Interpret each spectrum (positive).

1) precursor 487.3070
**faint (0-10%)** 123.1168 [C9H15+]; 154.0620
**moderate (10-50%)** 67.0542 [C5H7+]; 81.0697 [C6H9+]; 93.0698 [C7H9+]; 95.0854 [C7H11+]; 107.0855 [C8H11+]; 109.1011 [C8H13+]; 487.3106 [precursor]
**intense (50-100%)** 197.0807 [C10H13O4+]
Annotation: Ion formula C29H43O6+; adduct and structure open. Class: Prenol lipids. Confidence 0.99. Retention time: 8.3 min.

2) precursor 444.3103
**moderate (10-50%)** 67.0542 [C5H7+]; 81.0697 [C6H9+]; 91.0541 [C7H7+]; 95.0855 [C7H11+]; 119.0490 [C8H7O+]; 123.0439 [C7H7O2+]; 165.0544 [C9H9O3+]; 165.0908 [C10H13O2+]
**intense (50-100%)** 136.0756 [C8H10NO+]; 182.0810 [C9H12NO3+]
Annotation: Lipid FA 18:2 amide of tyrosine (C27H41NO4, [M+H]+), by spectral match. Retention time: 8.3 min.

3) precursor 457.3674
**moderate (10-50%)** 57.0700 [C4H9+]; 93.0697 [C7H9+]
**intense (50-100%)** 69.0699 [C5H9+]; 81.0698 [C6H9+]; 95.0854 [C7H11+]; 107.0853 [C8H11+]; 109.1010 [C8H13+]; 165.0909 [C10H13O2+]; 439.3612; 457.3665 [precursor]
Annotation: Ion formula C30H49O3+; adduct and structure open. Confidence 1.00. Retention time: 8.4 min.

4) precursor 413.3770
**faint (0-10%)** 81.0698 [C6H9+]; 151.0615
**moderate (10-50%)** 56.0497; 104.0528; 133.0317; 150.0582; 174.1036 [C12H14O+•]; 175.1116 [C12H15O+]
**intense (50-100%)** 149.0960 [C10H13O+]; 189.1272 [C13H17O+]
Annotation: Ion formula C29H49O+; adduct and structure open. Confidence 0.94. Retention time: 8.4 min.
Chance of each structure: alpha-Tocopherol, Cc1c(C)c2c(c(C)c1O)CCC(C)(CCCC(C)CCCC(C)CCCC(C)C)O2 as [M+H-H2O]+ (30%) | 2-hexadecyl-2,5,7,8-tetramethyl-3,4-dihydrochromen-6-ol, CCCCCCCCCCCCCCCCC1(C)CCc2c(C)c(O)c(C)c(C)c2O1 as [M+H-H2O]+ (6%) | 2,5,7,8-tetramethyl-2-(4,8,12-trimethyltridecyl)chromene, Cc1cc(C)c2c(c1C)OC(C)(CCCC(C)CCCC(C)CCCC(C)C)C=C2 as [M+H]+ (in silico) (5%) | CCC(CCCC(C)CCCC(C)C)CCC1(C)CCc2c(C)c(O)c(C)c(C)c2O1 as [M+H-H2O]+ (5%) | something else (54%)

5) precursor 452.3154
**faint (0-10%)** 79.0541 [C6H7+]; 81.0698 [C6H9+]; 93.0697 [C7H9+]; 119.0854 [C9H11+]; 287.2360 [C20H31O+ (loss of C9H11NO2)]
**moderate (10-50%)** 67.0543 [C5H7+]; 91.0541 [C7H7+]; 105.0698 [C8H9+]; 166.0861 [C9H12NO2+]
**intense (50-100%)** 120.0807 [C8H10N+]
Annotation: Ion C29H42NO3+, likely [M+H]+ of C29H41NO3; structure open. Confidence 0.99. Retention time: 8.5 min.

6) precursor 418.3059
**faint (0-10%)** 81.0697 [C6H9+]; 137.0961 [C9H13O+]; 205.1219 [C13H17O2+]
**moderate (10-50%)** 86.0963 [C5H12N+]; 132.1018 [C6H14NO2+]; 136.0881 [C9H12O+•]; 164.0831 [C10H12O2+•]; 400.2939 [C24H38N3O2+ (loss of H2O)]
**intense (50-100%)** 165.0908 [C10H13O2+]; 418.3060 [precursor]
Annotation: Ion C24H40N3O3+; neutral C24H39N3O3, RDBE 7; structure open. Retention time: 8.6 min.

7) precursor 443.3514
**moderate (10-50%)** 55.0545 [C4H7+]; 57.0700 [C4H9+]; 93.0698 [C7H9+]; 107.0854 [C8H11+]
**intense (50-100%)** 69.0698 [C5H9+]; 81.0698 [C6H9+]; 95.0854 [C7H11+]; 109.1010 [C8H13+]; 165.0907 [C10H13O2+]; 443.3487 [precursor]
Annotation: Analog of ergocalciferol (C=C1CCC(O)CC1=CC=C1CCCC2(C)C1CCC2C(C)C=CC(C)C(C)C); mass difference +46.0055, +CH2O2. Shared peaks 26, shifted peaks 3. Ion C29H47O3+, neutral C29H46O3. The formula is firmer than the structure. Retention time: 8.6 min.

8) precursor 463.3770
**faint (0-10%)** 81.0698 [C6H9+]; 149.0957 [C10H13O+]; 166.0942
**moderate (10-50%)** 55.0544 [C4H7+]; 69.0699 [C5H9+]; 83.0854 [C6H11+]; 205.1219 [C13H17O2+]; 427.3563 [C29H47O2+ (loss of 2 H2O)]; 445.3637
**intense (50-100%)** 165.0908 [C10H13O2+]
Annotation: Ion formula C29H51O4+; adduct and structure open. Class: Prenol lipids. Confidence 1.00. Retention time: 8.7 min.

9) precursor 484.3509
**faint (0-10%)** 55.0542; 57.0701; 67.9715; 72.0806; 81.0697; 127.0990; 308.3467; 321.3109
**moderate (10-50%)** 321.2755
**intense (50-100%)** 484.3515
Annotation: Not annotated. Retention time: 8.8 min.

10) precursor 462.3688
**faint (0-10%)** 81.0698 [C6H9+]; 136.0882; 137.0960 [C9H13O+]; 166.0942; 205.1221 [C13H17O2+]; 462.3697 [precursor]
**moderate (10-50%)** 164.0831 [C10H12O2+•]; 426.3479 [C27H44N3O+ (loss of 2 H2O)]; 444.3586 [C27H46N3O2+ (loss of H2O)]
**intense (50-100%)** 165.0908 [C10H13O2+]
Annotation: Best formula C27H47N3O3 as [M+H]+; not identified further. Retention time: 8.8 min.

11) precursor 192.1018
**faint (0-10%)** 103.0542 [C8H7+ (loss of C3H7NO2)]; 107.0491; 110.0713; 118.0652 [C8H8N+ (loss of C3H6O2)]; 129.0694 [C10H9+ (loss of CH5NO2)]; 151.0974
**moderate (10-50%)** 105.0698 [C8H9+ (loss of C3H5NO2)]; 120.0807 [C8H10N+ (loss of C3H4O2)]; 192.1017 [precursor]
**intense (50-100%)** 146.0963 [C10H12N+ (loss of CH2O2)]
Annotation: Level 3: related to the [M+H]+ ion of 2-Hydroxy-N-phenylpropanamide, CC(O)C(=O)Nc1ccccc1, with +C2H2 (+26.0157 Da). (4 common, 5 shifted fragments) Ion C11H14NO2+, neutral C11H13NO2. Treat the relationship as a lead only. Retention time: 8.9 min.

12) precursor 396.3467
**faint (0-10%)** 55.0544 [C4H7+]; 67.0543; 69.0698 [C5H9+]; 81.0698; 83.0854
**moderate (10-50%)** 272.1264
**intense (50-100%)** 86.0963 [C5H12N+]; 132.1018 [C6H14NO2+]
Annotation: Ion C24H46NO3+, likely [M+H]+ of C24H45NO3; structure open. Class: Carboxylic acids and derivatives. Confidence 0.96. Retention time: 8.9 min.

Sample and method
Species: Mus musculus
Acquired on: Q Exactive
Dataset: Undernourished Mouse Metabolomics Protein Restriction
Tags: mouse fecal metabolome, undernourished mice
